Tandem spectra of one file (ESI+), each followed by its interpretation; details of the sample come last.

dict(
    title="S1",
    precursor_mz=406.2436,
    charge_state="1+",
    peakList=[(209.1537, 999, "C13H21O2+ loss of C6H15NO6"), (95.0497, 708, "C6H7O+"), (153.0911, 239, "C9H13O2+"), (99.0445, 167, "C5H7O2+"), (167.1431, 166, "C11H19O+"), (151.1116, 121, "C10H15O+"), (55.0551, 107, "C4H7+"), (83.0862, 95, "C6H11+"), (83.0499, 70, "C5H7O+"), (85.0290, 61, "C4H5O2+"), (133.1014, 60, "C10H13+"), (109.1017, 56, "C8H13+"), (227.1644, 48, "C13H23O3+ loss of C6H13NO5"), (107.0860, 47, "C8H11+")]
)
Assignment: Likely formula C19H32O8 ([M+NH4]+, ion C19H36NO8+). Energy setting: 27.5.

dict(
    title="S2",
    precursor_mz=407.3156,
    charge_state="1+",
    peakList=[(57.0708, 999, "C4H9+"), (85.0655, 717, "C5H9O+"), (389.3047, 555, "C25H41O3+ loss of H2O"), (95.0861, 439, "C7H11+"), (81.0706, 438, "C6H9+"), (123.1171, 313, "C9H15+"), (109.1016, 280, "C8H13+"), (119.0859, 280, "C9H11+"), (407.3150, 258, "C25H43O4+ (precursor)"), (67.0551, 207, "C5H7+"), (133.1013, 192, "C10H13+"), (107.0860, 185, "C8H11+"), (93.0705, 184, "C7H9+"), (69.0707, 171, "C5H9+")]
)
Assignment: Composition C25H43O4+; not identified further. Energy setting: 27.5.

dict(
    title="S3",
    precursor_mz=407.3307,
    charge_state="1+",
    peakList=[(407.3308, 999, "C29H43O+ (precursor)"), (187.1481, 690, "C14H19+"), (95.0861, 529, "C7H11+"), (119.0858, 516, "C9H11+"), (105.0703, 487, "C8H9+"), (145.1012, 482, "C11H13+"), (107.0859, 470, "C8H11+"), (81.0706, 440, "C6H9+"), (121.1014, 427, "C9H13+"), (213.1638, 368, "C16H21+ loss of C13H22O"), (93.0705, 360, "C7H9+"), (133.1013, 342, "C10H13+"), (173.1327, 328, "C13H17+"), (109.1015, 327, "C8H13+")]
)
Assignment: Composition C29H43O+; not identified further. Energy setting: 27.5.

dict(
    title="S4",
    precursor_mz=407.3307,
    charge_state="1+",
    peakList=[(407.3311, 999, "C29H43O+ (precursor)"), (187.1483, 601, "C14H19+"), (95.0861, 538, "C7H11+"), (145.1012, 459, "C11H13+"), (107.0860, 441, "C8H11+"), (105.0703, 440, "C8H9+"), (81.0706, 417, "C6H9+"), (119.0859, 410, "C9H11+"), (121.1014, 322, "C9H13+"), (93.0705, 314, "C7H9+"), (109.1016, 313, "C8H13+"), (133.1013, 310, "C10H13+"), (131.0858, 266, "C10H11+"), (213.1641, 243, "C16H21+ loss of C13H22O")]
)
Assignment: Composition C29H43O+; not identified further. Energy setting: 27.5.

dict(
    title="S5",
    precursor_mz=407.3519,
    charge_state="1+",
    peakList=[(407.3526, 999, "C26H47O3+ (precursor)"), (389.3418, 530, "C26H45O2+ loss of H2O"), (81.0706, 449, "C6H9+"), (95.0862, 330, "C7H11+"), (123.0444, 279, "C7H7O2+"), (69.0707, 266, "C5H9+"), (109.1015, 220, "C8H13+"), (67.0549, 215, "C5H7+"), (57.0708, 204, "C4H9+"), (69.0342, 175, "C4H5O+"), (55.0552, 165, "C4H7+"), (71.0863, 165, "C5H11+"), (93.0706, 160, "C7H9+"), (107.0858, 156, "C8H11+")]
)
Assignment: Composition C26H47O3+; not identified further. Energy setting: 27.5.

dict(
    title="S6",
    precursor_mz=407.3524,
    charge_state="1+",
    peakList=[(407.3550, 999, "C26H47O3+ (precursor)"), (81.0706, 821, "C6H9+"), (95.0861, 576, "C7H11+"), (389.3414, 469, "C26H45O2+ loss of H2O"), (69.0707, 465, "C5H9+"), (67.0550, 397, "C5H7+"), (109.1015, 388, "C8H13+"), (107.0861, 294, "C8H11+"), (123.0444, 291, "C7H7O2+"), (119.0858, 290, "C9H11+"), (57.0707, 283, "C4H9+"), (105.0704, 275, "C8H9+"), (93.0705, 266, "C7H9+"), (121.1015, 241, "C9H13+")]
)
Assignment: Composition C26H47O3+; not identified further. Energy setting: 27.5.

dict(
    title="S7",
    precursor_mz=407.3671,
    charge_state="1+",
    peakList=[(407.3672, 999, "C30H47+ (precursor)"), (81.0706, 889, "C6H9+"), (95.0861, 647, "C7H11+"), (69.0707, 526, "C5H9+"), (109.1016, 466, "C8H13+"), (107.0859, 369, "C8H11+"), (119.0858, 368, "C9H11+"), (121.1014, 332, "C9H13+"), (105.0703, 322, "C8H9+"), (159.1168, 263, "C12H15+"), (93.0704, 260, "C7H9+"), (123.1170, 259, "C9H15+"), (67.0551, 248, "C5H7+"), (133.1012, 238, "C10H13+")]
)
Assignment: Composition C30H47+; not identified further. Energy setting: 27.5.

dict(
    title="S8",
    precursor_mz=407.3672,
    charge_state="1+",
    peakList=[(81.0706, 999, "C6H9+"), (407.3676, 985, "C30H47+ (precursor)"), (95.0861, 767, "C7H11+"), (69.0707, 618, "C5H9+"), (109.1015, 519, "C8H13+"), (107.0860, 425, "C8H11+"), (119.0857, 391, "C9H11+"), (67.0551, 361, "C5H7+"), (121.1015, 356, "C9H13+"), (93.0705, 320, "C7H9+"), (145.1012, 320, "C11H13+"), (159.1169, 311, "C12H15+"), (105.0704, 302, "C8H9+"), (123.1172, 256, "C9H15+")]
)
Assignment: Composition C30H47+; not identified further. Energy setting: 27.5.

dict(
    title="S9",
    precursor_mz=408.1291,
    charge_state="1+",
    peakList=[(124.0396, 999, "C6H6NO2+"), (109.0288, 678, "C6H5O2+"), (268.0817, 546, "C12H14NO6+ loss of C7H8O3"), (106.0292, 391, "C6H4NO+"), (141.0547, 245, "C7H9O3+"), (250.0712, 206, "C12H12NO5+ loss of C7H10O4"), (81.0342, 159, "C5H5O+"), (78.0346, 109, "C5H4N+"), (408.1282, 109, "C19H22NO9+ (precursor)"), (127.0393, 61, "C6H7O3+"), (85.0290, 60, "C4H5O2+"), (390.1371, 49), (69.0343, 47, "C4H5O+"), (97.0290, 38)]
)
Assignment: Likely formula C19H21NO9 ([M+H]+, ion C19H22NO9+). Class: Organooxygen compounds. Energy setting: 27.5.
Chance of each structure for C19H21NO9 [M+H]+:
- COc1cc(O)ccc1OC1OC(COC(=O)c2cccnc2)C(O)C(O)C1O (in silico) 0.10
- COc1cc(OC2OC(COC(=O)c3cccnc3)C(O)C(O)C2O)ccc1O (in silico) 0.04
- other 0.86

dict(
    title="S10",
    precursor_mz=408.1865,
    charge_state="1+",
    peakList=[(137.0598, 999, "C8H9O2+"), (211.0967, 816, "C11H15O4+ loss of C6H15NO6"), (114.0553, 181), (167.0704, 126, "C9H11O3+"), (153.0184, 96, "C7H5O4+"), (85.0290, 87, "C4H5O2+"), (147.0440, 86, "C9H7O2+"), (109.0288, 77, "C6H5O2+"), (72.0450, 61), (179.0706, 60, "C10H11O3+"), (69.0343, 54, "C4H5O+"), (156.0480, 47), (127.0393, 46, "C6H7O3+"), (97.0289, 44, "C5H5O2+")]
)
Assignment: Likely formula C17H26O10 ([M+NH4]+, ion C17H30NO10+). Energy setting: 27.5.

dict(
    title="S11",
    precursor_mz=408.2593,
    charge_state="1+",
    peakList=[(211.1695, 999, "C13H23O2+ loss of C6H15NO6"), (175.1483, 480, "C13H19+"), (193.1589, 465, "C13H21O+"), (133.1013, 362, "C10H13+"), (135.1169, 290, "C10H15+"), (109.1016, 254, "C8H13+"), (123.1168, 187, "C9H15+"), (107.0858, 163, "C8H11+"), (119.0857, 147, "C9H11+"), (95.0859, 145, "C7H11+"), (81.0704, 140, "C6H9+"), (69.0705, 126, "C5H9+"), (93.0704, 123, "C7H9+"), (105.0702, 106, "C8H9+")]
)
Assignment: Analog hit: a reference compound | CC(=O)CCC1=C(C)C(OC2OC(CO)C(O)C(O)C2O)C(O)CC1(C)C | [M+NH4]+ | delta +2.0157 | +H2. That gives C19H34O8 ([M+NH4]+). The link is tentative. Energy setting: 27.5.

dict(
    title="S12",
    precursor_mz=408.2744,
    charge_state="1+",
    peakList=[(167.0341, 999, "C8H7O4+"), (141.0547, 996, "C7H9O3+"), (363.2164, 291, "C21H31O5+ loss of C2H7N"), (81.0706, 211, "C6H9+"), (141.1273, 199, "C9H17O+"), (95.0861, 163, "C7H11+"), (71.0862, 154, "C5H11+"), (57.0706, 153, "C4H9+"), (67.0549, 152, "C5H7+"), (223.0965, 142, "C12H15O4+ loss of C11H23NO"), (159.1167, 140, "C12H15+"), (69.0706, 139, "C5H9+"), (107.0857, 135, "C8H11+"), (93.0703, 128, "C7H9+")]
)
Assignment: Composition C23H38NO5+; not identified further. Energy setting: 27.5.

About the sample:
Organism listed for the study: Syzygium hancei
Acquired on: Q Exactive
Data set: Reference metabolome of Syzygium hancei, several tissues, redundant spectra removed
